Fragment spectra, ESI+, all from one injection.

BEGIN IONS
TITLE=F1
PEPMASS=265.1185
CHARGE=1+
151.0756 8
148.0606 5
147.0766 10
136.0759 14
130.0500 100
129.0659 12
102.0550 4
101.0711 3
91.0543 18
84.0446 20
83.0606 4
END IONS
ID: [M+H]+ of Phenylacetylglutamine (C13H16N2O4); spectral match. NC(=O)CCC(NC(=O)Cc1ccccc1)C(=O)O. RT = 0.3 min.
Peaks:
  83.0606: C4H7N2+
  84.0446: C4H6NO+
  91.0543: C7H7+ benzyl/tropylium
  101.0711: C4H9N2O+
  102.0550: C4H8NO2+
  129.0659: C5H9N2O2+
  130.0500: C5H8NO3+
  136.0759: C8H10NO+
  147.0766: C5H11N2O3+

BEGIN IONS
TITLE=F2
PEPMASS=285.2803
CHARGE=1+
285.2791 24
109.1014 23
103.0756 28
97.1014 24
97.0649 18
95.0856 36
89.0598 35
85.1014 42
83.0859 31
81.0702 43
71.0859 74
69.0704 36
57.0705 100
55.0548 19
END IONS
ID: Ion formula C18H37O2+; adduct and structure open. Class: Fatty Acyls. RT = 0.3 min.
Peaks:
  55.0548: C4H7+
  57.0705: C4H9+
  69.0704: C5H9+
  71.0859: C5H11+
  81.0702: C6H9+
  83.0859: C6H11+
  85.1014: C6H13+
  95.0856: C7H11+
  97.0649: C6H9O+
  97.1014: C7H13+
  103.0756: C5H11O2+
  109.1014: C8H13+
  285.2791: precursor

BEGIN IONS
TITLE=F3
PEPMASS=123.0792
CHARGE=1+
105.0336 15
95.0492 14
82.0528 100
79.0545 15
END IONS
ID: No annotation. RT = 0.3 min

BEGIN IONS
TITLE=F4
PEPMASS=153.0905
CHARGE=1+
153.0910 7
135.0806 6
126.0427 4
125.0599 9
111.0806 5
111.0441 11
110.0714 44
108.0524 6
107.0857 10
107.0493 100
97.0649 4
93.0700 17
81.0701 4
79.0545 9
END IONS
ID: Ion formula C9H13O2+; adduct and structure open. RT = 0.4 min.
Peaks:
  79.0545: C6H7+ (loss of C3H6O2)
  93.0700: C7H9+ (loss of C2H4O2)
  107.0493: C7H7O+ (loss of C2H6O)
  107.0857: C8H11+ (loss of CH2O2)
  111.0441: C6H7O2+ (loss of C3H6)
  111.0806: C7H11O+ (loss of C2H2O)
  125.0599: C7H9O2+ (loss of C2H4)
  135.0806: C9H11O+ (loss of H2O)
  153.0910: precursor

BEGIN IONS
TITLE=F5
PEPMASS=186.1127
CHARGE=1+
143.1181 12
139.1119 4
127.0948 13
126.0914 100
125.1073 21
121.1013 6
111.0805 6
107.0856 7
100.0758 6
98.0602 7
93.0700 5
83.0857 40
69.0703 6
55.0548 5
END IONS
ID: Ion formula C9H16NO3+; adduct and structure open. RT = 0.4 min.
Peaks:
  55.0548: C4H7+
  69.0703: C5H9+
  83.0857: C6H11+
  93.0700: C7H9+ (loss of C2H7NO3)
  98.0602: C5H8NO+ (loss of C4H8O2)
  100.0758: C5H10NO+ (loss of C4H6O2)
  107.0856: C8H11+ (loss of CH5NO3)
  111.0805: C7H11O+ (loss of C2H5NO2)
  126.0914: C7H12NO+ (loss of C2H4O2)

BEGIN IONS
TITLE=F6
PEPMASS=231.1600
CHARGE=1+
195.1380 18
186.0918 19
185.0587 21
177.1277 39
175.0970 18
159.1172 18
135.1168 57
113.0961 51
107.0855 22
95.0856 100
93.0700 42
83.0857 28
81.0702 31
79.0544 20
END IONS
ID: Ion formula probably C12H23O4+. RT = 0.4 min.
Peaks:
  79.0544: C6H7+
  81.0702: C6H9+
  83.0857: C6H11+
  93.0700: C7H9+
  95.0856: C7H11+
  107.0855: C8H11+
  113.0961: C7H13O+
  135.1168: C10H15+ (loss of C2H8O4)
  159.1172: C12H15+ (loss of H8O4)
  175.0970: C8H15O4+ (loss of C4H8)
  177.1277: C12H17O+ (loss of 3 H2O)
  195.1380: C12H19O2+ (loss of 2 H2O)

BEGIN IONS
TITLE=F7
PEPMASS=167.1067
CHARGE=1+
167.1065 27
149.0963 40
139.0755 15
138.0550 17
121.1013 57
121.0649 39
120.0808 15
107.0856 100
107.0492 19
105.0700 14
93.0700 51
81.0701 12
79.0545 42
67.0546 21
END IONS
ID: Precursor ion composition C10H15O2+; no structure assigned. RT = 0.4 min.
Peaks:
  67.0546: C5H7+
  79.0545: C6H7+ (loss of C4H8O2)
  81.0701: C6H9+ (loss of C4H6O2)
  93.0700: C7H9+ (loss of C3H6O2)
  105.0700: C8H9+ (loss of C2H6O2)
  107.0492: C7H7O+ (loss of C3H8O)
  107.0856: C8H11+ (loss of C2H4O2)
  121.0649: C8H9O+ (loss of C2H6O)
  121.1013: C9H13+ (loss of CH2O2)
  139.0755: C8H11O2+ (loss of C2H4)
  149.0963: C10H13O+ (loss of H2O)
  167.1065: precursor

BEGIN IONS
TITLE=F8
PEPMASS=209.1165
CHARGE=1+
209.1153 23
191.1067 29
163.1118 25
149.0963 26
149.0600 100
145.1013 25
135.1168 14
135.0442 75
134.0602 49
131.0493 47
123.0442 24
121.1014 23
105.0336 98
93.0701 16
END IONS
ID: Ion formula C12H17O3+; adduct and structure open. RT = 0.4 min.
Peaks:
  93.0701: C7H9+
  105.0336: C7H5O+
  121.1014: C9H13+ (loss of C3H4O3)
  123.0442: C7H7O2+ (loss of C5H10O)
  131.0493: C9H7O+ (loss of C3H10O2)
  135.0442: C8H7O2+ (loss of C4H10O)
  135.1168: C10H15+ (loss of C2H2O3)
  145.1013: C11H13+ (loss of CH2O2 + H2O)
  149.0600: C9H9O2+ (loss of C3H8O)
  149.0963: C10H13O+ (loss of C2H4O2)
  163.1118: C11H15O+ (loss of CH2O2)
  191.1067: C12H15O2+ (loss of H2O)
  209.1153: precursor

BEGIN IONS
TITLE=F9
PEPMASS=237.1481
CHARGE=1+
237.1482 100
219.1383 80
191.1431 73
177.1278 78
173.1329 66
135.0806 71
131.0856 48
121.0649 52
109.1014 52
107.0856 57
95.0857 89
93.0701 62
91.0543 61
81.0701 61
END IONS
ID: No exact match. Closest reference: 8-[3-oxo-2-[(E)-pent-2-enyl]cyclopenten-1-yl]octanoic acid, CCC=CCC1=C(CCCCCCCC(=O)O)CCC1=O ([M+H]+ 293.2111), shifted by -56.0626 (-C4H8). Formula C14H20O3, [M+H]+. The scaffold is a hypothesis. RT = 0.5 min.
Peaks:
  81.0701: C6H9+
  91.0543: C7H7+
  93.0701: C7H9+
  95.0857: C7H11+
  107.0856: C8H11+
  109.1014: C8H13+
  121.0649: C8H9O+
  131.0856: C10H11+
  135.0806: C9H11O+
  173.1329: C13H17+ (loss of CH2O2 + H2O)
  177.1278: C12H17O+ (loss of C2H4O2)
  191.1431: C13H19O+ (loss of CH2O2)
  219.1383: C14H19O2+ (loss of H2O)
  237.1482: precursor

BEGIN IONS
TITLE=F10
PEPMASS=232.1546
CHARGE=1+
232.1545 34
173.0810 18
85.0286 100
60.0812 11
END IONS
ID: CAR 4:0, C11H22NO4, [M]+ (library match). Compound class: acylcarnitine. RT = 0.6 min.
Peaks:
  60.0812: C3H10N+
  85.0286: C4H5O2+
  173.0810: C8H13O4+ (loss of C3H9N)
  232.1545: precursor

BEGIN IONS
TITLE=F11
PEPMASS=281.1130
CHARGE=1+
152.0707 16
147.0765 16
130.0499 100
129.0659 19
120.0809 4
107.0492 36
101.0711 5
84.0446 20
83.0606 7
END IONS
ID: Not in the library, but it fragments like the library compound (NC(=O)CCC(NC(=O)CCc1ccccc1)C(=O)O) offset by +1.9793 = +O -CH2. That gives C13H16N2O5 ([M+H]+). RT = 0.6 min.
Peaks:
  83.0606: C4H7N2+
  84.0446: C4H6NO+
  101.0711: C4H9N2O+
  107.0492: C7H7O+
  129.0659: C5H9N2O2+
  130.0499: C5H8NO3+
  147.0765: C5H11N2O3+
  152.0707: C8H10NO2+

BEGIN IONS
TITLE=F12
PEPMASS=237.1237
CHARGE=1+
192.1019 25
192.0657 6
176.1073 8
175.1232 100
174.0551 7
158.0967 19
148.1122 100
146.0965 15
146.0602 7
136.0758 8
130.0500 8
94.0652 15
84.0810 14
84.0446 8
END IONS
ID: Ion formula C12H17N2O3+; adduct and structure open. RT = 0.6 min.
Structure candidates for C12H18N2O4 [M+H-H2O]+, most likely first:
  pyrraline, NC(CCCCn1c(C=O)ccc1CO)C(=O)O (25%)
  other (75%)
Peaks:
  84.0446: C4H6NO+
  84.0810: C5H10N+
  94.0652: C6H8N+
  130.0500: C5H8NO3+
  136.0758: C8H10NO+
  146.0602: C9H8NO+ (loss of C3H9NO2)
  146.0965: C10H12N+ (loss of C2H5NO3)
  148.1122: C10H14N+ (loss of C2H3NO3)
  158.0967: C11H12N+ (loss of CH5NO3)
  174.0551: C10H8NO2+ (loss of C2H9NO)
  175.1232: C11H15N2+ (loss of CH2O3)
  176.1073: C11H14NO+ (loss of CH3NO2)
  192.0657: C10H10NO3+ (loss of C2H7N)
  192.1019: C11H14NO2+ (loss of CH3NO)

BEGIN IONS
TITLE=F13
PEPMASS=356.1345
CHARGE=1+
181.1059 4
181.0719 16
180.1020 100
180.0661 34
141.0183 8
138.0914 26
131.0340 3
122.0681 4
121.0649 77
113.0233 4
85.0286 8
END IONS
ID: Ion C16H22NO8+, likely [M+H]+ of C16H21NO8; structure open. Class: Organooxygen compounds. RT = 0.6 min.
Structure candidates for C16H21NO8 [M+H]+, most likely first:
  CC(=O)NCCc1ccc(OC2OC(C(=O)O)C(O)C(O)C2O)cc1 (in silico) (21%)
  other (79%)
Peaks:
  85.0286: C4H5O2+
  121.0649: C8H9O+
  138.0914: C8H12NO+
  141.0183: C6H5O4+
  180.0661: C9H10NO3+
  180.1020: C10H14NO2+

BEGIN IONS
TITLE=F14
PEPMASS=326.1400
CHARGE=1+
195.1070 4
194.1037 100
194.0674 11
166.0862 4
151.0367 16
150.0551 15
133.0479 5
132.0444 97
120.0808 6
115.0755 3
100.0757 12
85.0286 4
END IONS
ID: Not annotated. RT = 0.6 min

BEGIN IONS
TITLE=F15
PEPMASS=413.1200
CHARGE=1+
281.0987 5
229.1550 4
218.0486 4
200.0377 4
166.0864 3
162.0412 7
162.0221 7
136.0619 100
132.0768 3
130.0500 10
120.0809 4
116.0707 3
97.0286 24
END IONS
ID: Not annotated. RT = 0.6 min

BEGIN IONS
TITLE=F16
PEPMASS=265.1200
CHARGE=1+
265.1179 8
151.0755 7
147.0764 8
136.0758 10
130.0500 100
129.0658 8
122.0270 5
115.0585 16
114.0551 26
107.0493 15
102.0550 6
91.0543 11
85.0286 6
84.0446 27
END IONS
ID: [M+H]+ of C13H16N2O4. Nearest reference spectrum Phenylacetylglutamine, NC(=O)CCC(NC(=O)Cc1ccccc1)C(=O)O; the fit is partial, so an isomer is as likely. Class: Organic acids and derivatives > Carboxylic acids and derivatives. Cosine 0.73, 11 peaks. RT = 0.7 min.
Peaks:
  84.0446: C4H6NO+
  91.0543: C7H7+
  102.0550: C4H8NO2+
  129.0658: C5H9N2O2+
  130.0500: C5H8NO3+
  136.0758: C8H10NO+
  147.0764: C5H11N2O3+
  265.1179: precursor

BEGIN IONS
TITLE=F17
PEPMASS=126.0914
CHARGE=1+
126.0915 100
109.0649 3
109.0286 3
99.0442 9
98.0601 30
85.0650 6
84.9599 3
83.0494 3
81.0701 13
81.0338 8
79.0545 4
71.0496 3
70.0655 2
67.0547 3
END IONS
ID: Ion formula C7H12NO+; adduct and structure open. May be an in-source fragment. RT = 0.7 min.
Peaks:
  67.0547: C5H7+ (loss of C2H5NO)
  70.0655: C4H8N+ (loss of C3H4O)
  71.0496: C4H7O+ (loss of C3H5N)
  79.0545: C6H7+ (loss of CH5NO)
  81.0338: C5H5O+ (loss of C2H7N)
  81.0701: C6H9+ (loss of CH3NO)
  83.0494: C5H7O+ (loss of C2H5N)
  85.0650: C5H9O+ (loss of C2H3N)
  98.0601: C5H8NO+ (loss of C2H4)
  109.0649: C7H9O+ (loss of NH3)
  126.0915: precursor

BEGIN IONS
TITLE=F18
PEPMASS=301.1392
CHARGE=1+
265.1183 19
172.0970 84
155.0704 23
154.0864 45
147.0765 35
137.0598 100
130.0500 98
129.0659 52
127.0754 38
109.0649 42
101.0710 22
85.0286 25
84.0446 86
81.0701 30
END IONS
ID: Ion C13H21N2O6+, likely [M+H]+ of C13H20N2O6; structure open. Class: Carboxylic acids and derivatives. RT = 0.7 min.
Peaks:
  81.0701: C6H9+
  84.0446: C4H6NO+
  85.0286: C4H5O2+
  101.0710: C4H9N2O+
  109.0649: C7H9O+
  127.0754: C7H11O2+
  129.0659: C5H9N2O2+
  130.0500: C5H8NO3+
  137.0598: C8H9O2+
  147.0765: C5H11N2O3+
  154.0864: C8H12NO2+
  155.0704: C8H11O3+
  172.0970: C8H14NO3+
  265.1183: C13H17N2O4+ (loss of 2 H2O)

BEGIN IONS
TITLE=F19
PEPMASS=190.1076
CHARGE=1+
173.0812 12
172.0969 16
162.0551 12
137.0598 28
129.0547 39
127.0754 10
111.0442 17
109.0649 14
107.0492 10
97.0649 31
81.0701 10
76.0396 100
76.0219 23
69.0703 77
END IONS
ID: Ion formula C8H16NO4+; adduct and structure open. Class: Carboxylic acids and derivatives. RT = 0.7 min.
Peaks:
  69.0703: C5H9+
  76.0396: C2H6NO2+
  81.0701: C6H9+
  97.0649: C6H9O+ (loss of C2H7NO3)
  107.0492: C7H7O+ (loss of CH9NO3)
  109.0649: C7H9O+ (loss of CH7NO3)
  111.0442: C6H7O2+ (loss of C2H9NO2)
  127.0754: C7H11O2+ (loss of CH5NO2)
  129.0547: C6H9O3+ (loss of C2H7NO)
  137.0598: C8H9O2+ (loss of 2 H2O + NH3)
  172.0969: C8H14NO3+ (loss of H2O)
  173.0812: C8H13O4+ (loss of NH3)

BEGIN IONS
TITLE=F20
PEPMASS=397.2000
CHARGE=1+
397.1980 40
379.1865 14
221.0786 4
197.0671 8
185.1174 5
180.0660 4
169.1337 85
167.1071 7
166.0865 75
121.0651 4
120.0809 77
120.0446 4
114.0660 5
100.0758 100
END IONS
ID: Not annotated. RT = 0.7 min

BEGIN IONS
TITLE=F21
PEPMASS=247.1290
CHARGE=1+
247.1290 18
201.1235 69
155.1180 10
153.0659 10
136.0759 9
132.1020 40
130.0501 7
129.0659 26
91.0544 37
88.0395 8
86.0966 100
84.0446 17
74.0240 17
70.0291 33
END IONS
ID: Ion C10H19N2O5+, likely [M+H]+ of C10H18N2O5; structure open. RT = 0.7 min.
Structure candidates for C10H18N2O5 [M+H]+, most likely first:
  Asp-Ile, CCC(C)C(NC(=O)C(N)CC(=O)O)C(=O)O (7%)
  beta-Asp-Ile, CCC(C)C(NC(=O)CC(N)C(=O)O)C(=O)O (3%)
  beta-Aspartylleucine, CC(C)CC(NC(=O)CC(N)C(=O)O)C(=O)O (3%)
  other (87%)
Peaks:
  70.0291: C3H4NO+
  74.0240: C2H4NO2+
  84.0446: C4H6NO+
  86.0966: C5H12N+
  88.0395: C3H6NO2+
  91.0544: C7H7+
  129.0659: C5H9N2O2+
  130.0501: C5H8NO3+
  132.1020: C6H14NO2+
  136.0759: C8H10NO+
  153.0659: C7H9N2O2+ (loss of C3H10O3)
  155.1180: C8H15N2O+ (loss of C2H4O4)
  201.1235: C9H17N2O3+ (loss of CH2O2)
  247.1290: precursor

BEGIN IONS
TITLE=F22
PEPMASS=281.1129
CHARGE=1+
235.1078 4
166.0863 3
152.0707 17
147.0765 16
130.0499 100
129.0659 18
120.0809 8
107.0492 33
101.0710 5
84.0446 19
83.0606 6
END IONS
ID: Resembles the [M+H]+ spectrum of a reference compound (NC(=O)CCC(NC(=O)CCc1ccccc1)C(=O)O, m/z 279.1339); the precursor differs by +O -CH2. Ion C13H17N2O5+, neutral C13H16N2O5. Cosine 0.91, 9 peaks. RT = 0.8 min.
Peaks:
  83.0606: C4H7N2+
  84.0446: C4H6NO+
  101.0710: C4H9N2O+
  107.0492: C7H7O+
  129.0659: C5H9N2O2+
  130.0499: C5H8NO3+
  147.0765: C5H11N2O3+
  152.0707: C8H10NO2+

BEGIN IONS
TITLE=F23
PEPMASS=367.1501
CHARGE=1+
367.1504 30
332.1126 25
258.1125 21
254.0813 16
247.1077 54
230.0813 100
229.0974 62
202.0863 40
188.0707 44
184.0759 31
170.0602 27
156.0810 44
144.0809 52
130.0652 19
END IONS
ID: C17H23N2O7+ fits the precursor and fragments; [M+H]+ of C17H22N2O7. Structure not assigned. RT = 0.8 min.
Peaks:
  130.0652: C9H8N+
  144.0809: C10H10N+
  156.0810: C11H10N+
  170.0602: C11H8NO+
  184.0759: C12H10NO+
  188.0707: C11H10NO2+
  202.0863: C12H12NO2+
  229.0974: C13H13N2O2+
  230.0813: C13H12NO3+
  247.1077: C13H15N2O3+
  254.0813: C15H12NO3+
  258.1125: C15H16NO3+
  332.1126: C17H18NO6+ (loss of H2O + NH3)
  367.1504: precursor

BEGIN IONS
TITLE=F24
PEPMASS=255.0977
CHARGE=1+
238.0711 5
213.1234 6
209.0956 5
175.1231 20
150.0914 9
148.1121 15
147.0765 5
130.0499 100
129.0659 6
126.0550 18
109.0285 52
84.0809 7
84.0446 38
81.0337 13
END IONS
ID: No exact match. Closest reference: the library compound, CC=CC=CC(=O)NC(CCC(N)=O)C(=O)O ([M+H]+ 241.1183), shifted by +13.9793 (+O -H2). Ion C11H15N2O5+, neutral C11H14N2O5. The link is tentative. RT = 0.8 min.
Peaks:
  81.0337: C5H5O+
  84.0446: C4H6NO+
  109.0285: C6H5O2+
  126.0550: C6H8NO2+
  129.0659: C5H9N2O2+
  130.0499: C5H8NO3+
  147.0765: C5H11N2O3+
  238.0711: C11H12NO5+ (loss of NH3)

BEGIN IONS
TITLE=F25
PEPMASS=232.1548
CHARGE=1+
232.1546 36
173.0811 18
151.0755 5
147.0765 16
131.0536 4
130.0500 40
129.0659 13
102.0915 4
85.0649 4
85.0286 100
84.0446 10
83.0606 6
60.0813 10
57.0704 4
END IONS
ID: [M+H]+ of CAR 4:0, C11H21NO4 (rule-based lipid annotation). RT = 0.8 min.
Peaks:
  57.0704: C4H9+
  60.0813: C3H10N+
  84.0446: C4H6NO+
  85.0286: C4H5O2+
  130.0500: C5H8NO3+
  151.0755: C9H11O2+ (loss of C2H11NO2)
  173.0811: C8H13O4+ (loss of C3H9N)
  232.1546: precursor

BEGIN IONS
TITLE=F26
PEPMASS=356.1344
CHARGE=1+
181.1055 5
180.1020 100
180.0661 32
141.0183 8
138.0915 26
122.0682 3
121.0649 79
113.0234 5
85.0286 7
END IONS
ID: Ion C16H22NO8+, likely [M+H]+ of C16H21NO8; structure open. Class: Organooxygen compounds. RT = 0.8 min.
Structure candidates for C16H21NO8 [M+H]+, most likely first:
  CC(=O)NCCc1ccc(OC2OC(C(=O)O)C(O)C(O)C2O)cc1 (in silico) (21%)
  other (79%)
Peaks:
  85.0286: C4H5O2+
  113.0234: C5H5O3+
  121.0649: C8H9O+
  138.0915: C8H12NO+
  141.0183: C6H5O4+
  180.0661: C9H10NO3+
  180.1020: C10H14NO2+

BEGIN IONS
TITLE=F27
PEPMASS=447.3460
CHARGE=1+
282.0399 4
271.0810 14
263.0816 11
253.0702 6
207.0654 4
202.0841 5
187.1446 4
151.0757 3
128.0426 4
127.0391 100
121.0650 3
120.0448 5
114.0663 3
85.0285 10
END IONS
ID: No confident match or formula. RT = 0.8 min

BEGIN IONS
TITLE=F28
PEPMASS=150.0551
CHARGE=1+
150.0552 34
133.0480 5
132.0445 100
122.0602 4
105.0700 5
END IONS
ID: Ion formula C8H8NO2+; adduct and structure open. May be an in-source fragment. RT = 0.8 min.
Peaks:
  132.0445: C8H6NO+ (loss of H2O)
  150.0552: precursor

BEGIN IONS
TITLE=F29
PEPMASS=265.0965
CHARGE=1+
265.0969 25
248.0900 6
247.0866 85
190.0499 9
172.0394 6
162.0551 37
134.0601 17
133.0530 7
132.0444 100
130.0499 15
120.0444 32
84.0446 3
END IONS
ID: Ion C16H13N2O2+, likely [M+H]+ of C16H12N2O2; structure open. RT = 0.9 min.
Structure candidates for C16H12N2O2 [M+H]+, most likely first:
  2-(3-oxo-1,2-dihydroindol-2-yl)-1,2-dihydroindol-3-one, O=C1c2ccccc2NC1C1Nc2ccccc2C1=O (11%)
  1-(3-oxo-1,2-dihydroindol-2-yl)-2H-indol-3-one, O=C1CN(C2Nc3ccccc3C2=O)c2ccccc21 (3%)
  other (86%)
Peaks:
  120.0444: C7H6NO+
  132.0444: C8H6NO+
  134.0601: C8H8NO+
  162.0551: C9H8NO2+
  172.0394: C10H6NO2+ (loss of C6H7N)
  247.0866: C16H11N2O+ (loss of H2O)
  265.0969: precursor

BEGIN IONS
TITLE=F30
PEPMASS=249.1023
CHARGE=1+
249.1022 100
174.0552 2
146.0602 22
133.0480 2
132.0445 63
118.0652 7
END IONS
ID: Ion C16H13N2O+, likely [M+H]+ of C16H12N2O; structure open. RT = 0.9 min.
Structure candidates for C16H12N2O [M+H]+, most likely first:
  2-(1H-indol-3-yl)-1,2-dihydroindol-3-one, O=C1c2ccccc2NC1c1c[nH]c2ccccc12 (33%)
  3-(1H-indol-3-yl)-1,3-dihydroindol-2-one, OC1=Nc2ccccc2C1c1c[nH]c2ccccc12 (in silico) (4%)
  2-(1H-indol-3-ylmethylideneamino)benzaldehyde, O=Cc1ccccc1N=Cc1c[nH]c2ccccc12 (4%)
  other (59%)
Peaks:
  118.0652: C8H8N+
  132.0445: C8H6NO+
  146.0602: C9H8NO+
  249.1022: precursor

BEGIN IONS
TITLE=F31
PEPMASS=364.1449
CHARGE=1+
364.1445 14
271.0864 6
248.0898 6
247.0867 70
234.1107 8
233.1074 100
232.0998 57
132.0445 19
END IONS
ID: Ion C24H18N3O+, likely [M+H]+ of C24H17N3O; structure open. Class: Indoles and derivatives. RT = 0.9 min.
Peaks:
  132.0445: C8H6NO+
  232.0998: C16H12N2+•
  233.1074: C16H13N2+
  247.0867: C16H11N2O+
  271.0864: C18H11N2O+ (loss of C6H7N)
  364.1445: precursor

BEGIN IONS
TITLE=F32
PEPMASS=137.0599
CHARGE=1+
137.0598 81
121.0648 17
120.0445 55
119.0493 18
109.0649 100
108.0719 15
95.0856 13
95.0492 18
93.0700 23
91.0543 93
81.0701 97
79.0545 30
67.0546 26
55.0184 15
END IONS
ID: Ion formula C8H9O2+; adduct and structure open. RT = 0.9 min.
Peaks:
  55.0184: C3H3O+ (loss of C5H6O)
  67.0546: C5H7+ (loss of C3H2O2)
  79.0545: C6H7+ (loss of C2H2O2)
  81.0701: C6H9+ (loss of C2O2)
  91.0543: C7H7+ (loss of CH2O2)
  93.0700: C7H9+ (loss of CO2)
  95.0492: C6H7O+ (loss of C2H2O)
  109.0649: C7H9O+ (loss of CO)
  119.0493: C8H7O+ (loss of H2O)
  137.0598: precursor

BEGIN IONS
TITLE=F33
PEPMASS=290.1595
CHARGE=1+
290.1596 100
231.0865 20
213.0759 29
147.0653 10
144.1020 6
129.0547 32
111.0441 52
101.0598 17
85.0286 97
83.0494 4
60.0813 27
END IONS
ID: C13H23NO6, seen as [M+H]+: CAR 6:1;O2. RT = 0.9 min.
Peaks:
  60.0813: C3H10N+
  83.0494: C5H7O+
  85.0286: C4H5O2+
  101.0598: C5H9O2+
  111.0441: C6H7O2+
  129.0547: C6H9O3+
  144.1020: C7H14NO2+
  213.0759: C10H13O5+ (loss of C3H11NO)
  231.0865: C10H15O6+ (loss of C3H9N)
  290.1596: precursor

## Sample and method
Organism or sample type: Homo sapiens
Mass spectrometer: Q Exactive
Run details: material: urine; extract: methanol; method: C18 positive ESI, Q Exactive; clinical group: healthy
Title: Amerindians UrbanizationGradient
Keywords: feces, urine, skin, urban
